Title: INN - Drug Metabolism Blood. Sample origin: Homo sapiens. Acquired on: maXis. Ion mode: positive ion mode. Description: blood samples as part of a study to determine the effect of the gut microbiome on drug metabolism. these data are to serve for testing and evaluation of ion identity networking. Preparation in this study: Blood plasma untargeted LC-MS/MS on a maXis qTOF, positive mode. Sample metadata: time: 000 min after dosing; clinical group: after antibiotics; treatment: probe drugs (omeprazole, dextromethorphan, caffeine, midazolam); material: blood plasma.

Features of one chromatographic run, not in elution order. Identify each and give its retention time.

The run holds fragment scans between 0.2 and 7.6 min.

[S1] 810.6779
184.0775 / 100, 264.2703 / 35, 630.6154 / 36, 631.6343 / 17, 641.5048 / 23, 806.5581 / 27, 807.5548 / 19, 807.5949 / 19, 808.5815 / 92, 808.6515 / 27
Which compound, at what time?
HexCer 18:1;O2/24:1, C48H91NO8, [M+H]+; hexosylceramide by its class-specific fragments. Double-bond positions are not determined. tR 6.7 min.
Peak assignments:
m/z 641.5048 C37H69O8+ (C11H23N lost)
m/z 631.6343 C43H83O2+ (C5H9NO6 lost)
m/z 630.6154 C42H80NO2+ (C6H12O6 lost)
m/z 264.2703 C18H34N+
m/z 184.0775 C12H10NO+

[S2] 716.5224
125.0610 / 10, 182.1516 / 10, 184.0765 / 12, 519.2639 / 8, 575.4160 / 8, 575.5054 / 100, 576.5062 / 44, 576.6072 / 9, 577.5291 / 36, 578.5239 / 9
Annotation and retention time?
Ion formula C39H75NO8P+; adduct and structure open. Likely class: Glycerophospholipids. Confidence 0.96. tR 5.7 min.
Peak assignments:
m/z 575.5054 C37H67O4+ (C2H8NO4P lost)
m/z 184.0765 C12H10NO+
m/z 125.0610 C7H9O2+

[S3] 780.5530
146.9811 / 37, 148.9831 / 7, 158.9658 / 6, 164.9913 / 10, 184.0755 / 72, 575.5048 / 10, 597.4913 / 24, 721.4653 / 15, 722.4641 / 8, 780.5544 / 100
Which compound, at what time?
Ion formula C42H80NNaO8P+; adduct and structure open. Likely class: Glycerophospholipids. This ion alone may not settle the call. Confidence 0.98. tR 7.3 min.
Peak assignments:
m/z 780.5544 precursor
m/z 164.9913 C2H7NaO5P+
m/z 146.9811 C2H5NaO4P+

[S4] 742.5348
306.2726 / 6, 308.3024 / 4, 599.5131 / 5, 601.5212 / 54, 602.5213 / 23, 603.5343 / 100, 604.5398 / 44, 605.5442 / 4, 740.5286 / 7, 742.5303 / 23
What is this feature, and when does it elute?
Fragments are those of a phosphatidylethanolamine. Mass fits PE 36:3, C41H76NO8P, as [M+H]+. tR 5.8 min.
Peak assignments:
m/z 603.5343 C39H71O4+ (C2H6NO4P lost)
m/z 601.5212 C39H69O4+ (C2H8NO4P lost)
m/z 599.5131 C36H72O4P+ (C5H5NO4 lost)

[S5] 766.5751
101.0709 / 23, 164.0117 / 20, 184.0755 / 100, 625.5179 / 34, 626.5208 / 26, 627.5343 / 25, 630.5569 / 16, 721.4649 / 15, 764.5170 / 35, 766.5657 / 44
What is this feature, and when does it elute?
Level 3: PC O-36:5 | C44H80NO7P | [M+H]+. tR 6.0 min.
Peak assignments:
m/z 766.5657 precursor
m/z 630.5569 C37H77NO4P+ (C7H4O3 lost)
m/z 627.5343 C41H71O4+ (C3H10NO3P lost)

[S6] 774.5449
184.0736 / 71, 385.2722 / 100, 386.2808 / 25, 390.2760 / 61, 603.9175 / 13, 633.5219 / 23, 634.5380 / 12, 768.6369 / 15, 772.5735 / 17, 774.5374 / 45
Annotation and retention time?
Ion formula C45H77NO7P+; adduct and structure open. Likely class: Glycerophospholipids. Confidence 0.97. tR 5.5 min.

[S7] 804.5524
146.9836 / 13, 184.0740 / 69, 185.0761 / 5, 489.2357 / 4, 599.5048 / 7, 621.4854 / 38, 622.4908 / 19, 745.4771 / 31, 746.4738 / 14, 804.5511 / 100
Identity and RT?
Ion formula C44H80NNaO8P+; adduct and structure open. Likely class: Glycerophospholipids. Confidence 0.98. tR 5.8 min.
Peak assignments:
m/z 804.5511 precursor
m/z 746.4738 C40H70NNaO8P+ (C4H10 lost)
m/z 745.4771 C41H71NaO8P+ (C3H9N lost)
m/z 489.2357 C25H39NaO6P+

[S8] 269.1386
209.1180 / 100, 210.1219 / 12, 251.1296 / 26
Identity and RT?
Ion formula C14H21O5+; adduct and structure open. Confidence 0.99. tR 3.8 min.
Peak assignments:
m/z 251.1296 C14H19O4+ (H2O lost)
m/z 209.1180 C12H17O3+ (C2H4O2 lost)
